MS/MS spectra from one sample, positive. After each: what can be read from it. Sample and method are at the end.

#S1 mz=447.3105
> 40 %: 95.0858 [C7H11+]; 303.2317 [C20H31O2+]
10–40 %: 191.1055 [C12H15O2+]; 207.2107 [C15H27+]; 304.2349
≤ 10 %: 109.1011 [C8H13+]; 123.1175 [C9H15+]; 145.1015 [C11H13+]; 151.1463; 257.2251 [C19H29+]
Ion formula C27H43O5+; adduct and structure open. Confidence 0.96. It comes off at 8.4 min.
Candidates for C27H42O5 [M+H]+, with the chance of each: CC(C)CCCC(C)C1CCC2C(=CC(=O)OC3(C)CCC(O)CC3=O)C(=O)CCC21C (18%); something else (82%)

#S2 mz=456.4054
> 40 %: 85.0291 [C4H5O2+]; 456.4053 [C27H54NO4+ precursor]
10–40 %: 144.1043; 397.3281 [C24H45O4+ (loss of C3H9N)]
≤ 10 %: 95.0838; 398.3401
Ion formula C27H54NO4+; adduct and structure open. Class: Fatty Acyls. Confidence 1.00. It comes off at 8.7 min.

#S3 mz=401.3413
> 40 %: 401.3423 [C27H45O2+ precursor]
10–40 %: 95.0864 [C7H11+]; 109.1006 [C8H13+]; 135.1174 [C10H15+]; 175.1117 [C12H15O+]; 365.3192 [C27H41+ (loss of 2 H2O)]; 382.4021; 383.3291 [C27H43O+ (loss of H2O)]
≤ 10 %: 157.1017 [C12H13+]; 159.1151
Ion formula C27H45O2+; adduct and structure open. Class: Steroids and steroid derivatives. Confidence 1.00. It comes off at 9.5 min.
Candidates for C27H44O2 [M+H]+, with the chance of each: alfacalcidol, C=C1C(=CC=C2CCCC3(C)C2CCC3C(C)CCCC(C)C)CC(O)CC1O (22%); 7-Oxocholesterol, CC(C)CCCC(C)C1CCC2C3C(=O)C=C4CC(O)CCC4(C)C3CCC12C (8%); Calcidiol, C=C1CCC(O)CC1=CC=C1CCCC2(C)C1CCC2C(C)CCCC(C)(C)O (4%); something else (66%)

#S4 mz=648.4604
> 40 %: 507.4394 [C32H59O4+]
10–40 %: 115.9658 [C3HO3P+•]; 184.0712; 213.9293; 231.9421; 233.9355; 236.9446; 254.9583; 508.4438; 645.4891
Formula only (level 4): ion C34H67NO8P+; adduct uncertain. It comes off at 9.9 min.

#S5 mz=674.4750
> 40 %: 184.0727 [C5H15NO4P+]; 533.4566 [C34H61O4+]
10–40 %: 534.4612
≤ 10 %: 124.9997; 185.0747; 237.2206; 266.2475; 535.4637
Ion formula C36H69NO8P+; adduct and structure open. Class: Glycerophospholipids. Confidence 1.00. It comes off at 10.0 min.

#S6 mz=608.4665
> 40 %: 184.0730 [C5H15NO4P+]; 608.4653 [C32H67NO7P+ precursor]
10–40 %: 104.1070 [C5H14NO+]
≤ 10 %: 124.9982; 133.9741; 185.0740; 231.9391; 258.1119; 590.4506; 591.4622
[M+H]+ of LPC 24:0, C32H66NO7P (rule-based lipid annotation). The spectrum gives chain length, not branching or attachment site. It comes off at 10.1 min.

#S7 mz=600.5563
> 40 %: 282.2797 [C18H36NO+]; 300.2899 [C18H38NO2+]; 564.5349 [C36H70NO3+ (loss of 2 H2O)]
10–40 %: 264.2688 [C18H34N+]; 301.2944; 318.3004 [C18H40NO3+]; 546.5263 [C36H68NO2+ (loss of 3 H2O)]; 547.5266; 565.5341; 582.5453 [C36H72NO4+ (loss of H2O)]
Ion formula C36H74NO5+; adduct and structure open. Confidence 1.00. It comes off at 10.2 min.

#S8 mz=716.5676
> 40 %: 264.2676 [C18H34N+]
10–40 %: 184.0726 [C9H12O4+•]; 252.2688 [C17H34N+]; 265.2709; 282.2783 [C18H36NO+]; 518.4931 [C34H64NO2+]; 519.4980; 536.5044 [C34H66NO3+]
≤ 10 %: 506.4933 [C33H64NO2+]; 537.5064
C40H78NO9+; most likely C40H77NO9 as [M+H]+. No structure assigned. Class: Sphingolipids. Confidence 1.00. It comes off at 10.3 min.

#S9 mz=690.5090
> 40 %: 184.0726 [C5H15NO4P+]
10–40 %: 547.4713 [C35H63O4+]; 548.4755
≤ 10 %: 185.0770; 237.2221; 280.2618; 549.4750; 690.5066 [C37H73NO8P+ precursor]
phosphatidylcholine; PC 29:1; C37H72NO8P; [M+H]+. Only the total of carbons and double bonds is known. It comes off at 10.3 min.

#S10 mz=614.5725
> 40 %: 296.2939 [C19H38NO+]; 314.3052 [C19H40NO2+]; 578.5508 [C37H72NO3+ (loss of 2 H2O)]
10–40 %: 278.2840 [C19H36N+]; 315.3079; 332.3168 [C19H42NO3+]; 560.5409 [C37H70NO2+ (loss of 3 H2O)]; 579.5534; 596.5601 [C37H74NO4+ (loss of H2O)]; 597.5649
C37H76NO5+; most likely C37H75NO5 as [M+H]+. No structure assigned. Class: Sphingolipids. Confidence 0.99. It comes off at 10.4 min.

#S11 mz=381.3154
> 40 %: 381.3144 [C27H41O+ precursor]
10–40 %: 214.1346 [C15H18O+•]; 241.1593 [C17H21O+]; 268.1820 [C19H24O+•]
≤ 10 %: 157.1009 [C12H13+]; 173.0973; 183.1178 [C14H15+]; 184.0735; 197.1338; 227.1433 [C16H19O+]
Level 4: C27H41O+. It comes off at 10.4 min.

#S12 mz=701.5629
> 40 %: 184.0729 [C5H15NO4P+]; 264.2680 [C18H34N+]
10–40 %: 265.2715; 282.2775 [C18H36NO+]; 520.5105 [C34H66NO2+]
≤ 10 %: 252.2678 [C17H34N+]; 502.4966 [C34H64NO+]; 521.5102 [C38H65+]; 682.5620; 683.5598
[M+H]+ of SM 34:2;O2, C39H77N2O6P (rule-based lipid annotation). It comes off at 10.4 min.

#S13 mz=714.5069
> 40 %: 573.4881 [C37H65O4+]; 574.4918
10–40 %: 184.0724 [C5H15NO4P+]
≤ 10 %: 237.2217 [C16H29O+]; 263.2363 [C18H31O+]; 280.2616 [C18H34NO+]; 306.2758; 311.2580; 337.2756; 575.4937
Ion formula C39H73NO8P+; adduct and structure open. Class: Glycerophospholipids. Confidence 1.00. It comes off at 10.6 min.

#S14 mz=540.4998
> 40 %: 250.2519 [C17H32N+]
10–40 %: 238.2524 [C16H32N+]; 251.2564; 268.2617 [C17H34NO+]
≤ 10 %: 239.2539; 264.2678 [C18H34N+]; 269.2669; 282.2788 [C18H36NO+]; 504.4800 [C33H62NO2+ (loss of 2 H2O)]; 537.6184
Ion formula C33H66NO4+; adduct and structure open. Confidence 1.00. It comes off at 10.7 min.

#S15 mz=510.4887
> 40 %: 236.2367 [C16H30N+]; 264.2684 [C18H34N+]
10–40 %: 224.2363 [C15H30N+]; 237.2401; 254.2470 [C16H32NO+]; 265.2716
≤ 10 %: 252.2677 [C17H34N+]; 282.2784 [C18H36NO+]; 492.4777; 508.5815
Level 3: Cer 32:1;O2 | C32H63NO3 | [M+H]+. Only the total of carbons and double bonds is known. It comes off at 10.8 min.

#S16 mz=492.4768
> 40 %: 236.2372 [C16H30N+]; 264.2681 [C18H34N+]
10–40 %: 224.2365 [C15H30N+]; 237.2408; 254.2458 [C16H32NO+]; 265.2710; 282.2778 [C18H36NO+]
≤ 10 %: 242.2841; 252.2686 [C17H34N+]; 256.2629 [C16H34NO+]
Cer 32:1;O2, C32H63NO3, [M+H-H2O]+; ceramide by its class-specific fragments. It comes off at 10.8 min.

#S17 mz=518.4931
> 40 %: 262.2530 [C18H32N+]
10–40 %: 250.2506; 263.2555; 280.2629 [C18H34NO+]
≤ 10 %: 251.2537; 264.2658; 270.3163; 281.2656
C34H64NO2+; most likely C34H65NO3 as [M+H-H2O]+. No structure assigned. Class: Sphingolipids. Confidence 0.98. It comes off at 10.9 min.

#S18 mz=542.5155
> 40 %: 252.2687 [C17H34N+]; 270.2787 [C17H36NO+]; 524.5039 [C33H66NO3+ (loss of H2O)]
10–40 %: 240.2681 [C16H34N+]; 271.2834; 272.2576 [C16H34NO2+]; 506.4906 [C33H64NO2+ (loss of 2 H2O)]; 525.5077
≤ 10 %: 253.2715; 526.5137
C33H68NO4+; most likely C33H67NO4 as [M+H]+. No structure assigned. Class: Sphingolipids. Confidence 0.99. It comes off at 11.0 min.

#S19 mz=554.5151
> 40 %: 264.2685 [C18H34N+]
10–40 %: 252.2687 [C17H34N+]; 265.2714; 282.2784 [C18H36NO+]
≤ 10 %: 253.2724; 283.2824; 506.4950; 518.4914 [C34H64NO2+ (loss of 2 H2O)]; 519.4974; 536.5043
C34H68NO4+; most likely C34H67NO4 as [M+H]+. No structure assigned. Class: Sphingolipids. Confidence 1.00. It comes off at 11.0 min.

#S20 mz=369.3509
> 40 %: 109.1009 [C8H13+]; 135.1166 [C10H15+]; 147.1166 [C11H15+]; 161.1321 [C12H17+]; 369.3506 [C27H45+ precursor]
10–40 %: 95.0863 [C7H11+]; 133.1009 [C10H13+]; 149.1320 [C11H17+]; 175.1469 [C13H19+]; 215.1787 [C16H23+]
Ion formula C27H45+; adduct and structure open. Class: Steroids and steroid derivatives. Confidence 1.00. It comes off at 11.0 min.

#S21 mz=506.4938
> 40 %: 250.2528 [C17H32N+]
10–40 %: 251.2569; 264.2658; 268.2629 [C17H34NO+]
≤ 10 %: 236.2325; 238.2517 [C16H32N+]; 252.2707; 269.2703; 282.2823
C33H64NO2+; most likely C33H65NO3 as [M+H-H2O]+. No structure assigned. Class: Sphingolipids. Confidence 1.00. It comes off at 11.1 min.

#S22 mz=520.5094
> 40 %: 264.2678 [C18H34N+]
10–40 %: 252.2686 [C17H34N+]; 265.2711; 282.2784 [C18H36NO+]
≤ 10 %: 236.2369; 253.2703; 283.2820; 520.5107 [C34H66NO2+ precursor]
Level 3: Cer 18:1;O2/16:0 | C34H67NO3 | [M+H-H2O]+. It comes off at 11.4 min.

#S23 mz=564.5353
> 40 %: 262.2524 [C18H32N+]
10–40 %: 263.2564; 264.2686 [C18H34N+]; 280.2634 [C18H34NO+]
≤ 10 %: 250.2525 [C17H32N+]; 251.2554; 281.2656; 282.2774; 546.5244 [C36H68NO2+ (loss of H2O)]; 547.5314
C36H70NO3+; most likely C36H69NO3 as [M+H]+. No structure assigned. Class: Sphingolipids. Confidence 0.99. It comes off at 11.4 min.

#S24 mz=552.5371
> 40 %: 264.2689 [C18H34N+]
10–40 %: 250.2515 [C17H32N+]; 252.2668 [C17H34N+]; 265.2717; 282.2804 [C18H36NO+]; 550.6271
≤ 10 %: 251.2560; 278.2838 [C19H36N+]; 283.2817; 534.5267 [C35H68NO2+ (loss of H2O)]
Fragments are those of a ceramide. Mass fits Cer 18:1;O2/17:0, C35H69NO3, as [M+H]+. Double-bond positions are not determined. It comes off at 11.7 min.

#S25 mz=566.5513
> 40 %: 264.2681 [C18H34N+]
10–40 %: 236.2363 [C16H30N+]; 252.2674 [C17H34N+]; 265.2705; 282.2776 [C18H36NO+]
≤ 10 %: 224.2373; 237.2376; 254.2466; 284.2914; 548.5379 [C36H70NO2+ (loss of H2O)]
ceramide; Cer 18:1;O2/18:0; C36H71NO3; [M+H]+. Double-bond positions are not determined. It comes off at 12.1 min.

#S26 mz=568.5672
> 40 %: 284.2956 [C18H38NO+]; 550.5579 [C36H72NO2+ (loss of H2O)]
10–40 %: 266.2831 [C18H36N+]; 285.2961; 298.3097; 302.3099; 316.3241; 532.5436 [C36H70NO+ (loss of 2 H2O)]; 551.5662; 568.5641 [C36H74NO3+ precursor]
[M+H]+ of C36H73NO3. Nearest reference: Cer 36:0;O2; the fit is partial. (ceramide). It comes off at 12.5 min.

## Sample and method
Source given for the study: food metagenome
Acquired on: maXis
Run details: material: rabbit ear (ear cross section); method: dilution 5x
Study: GFOP - subsets - Qemistree
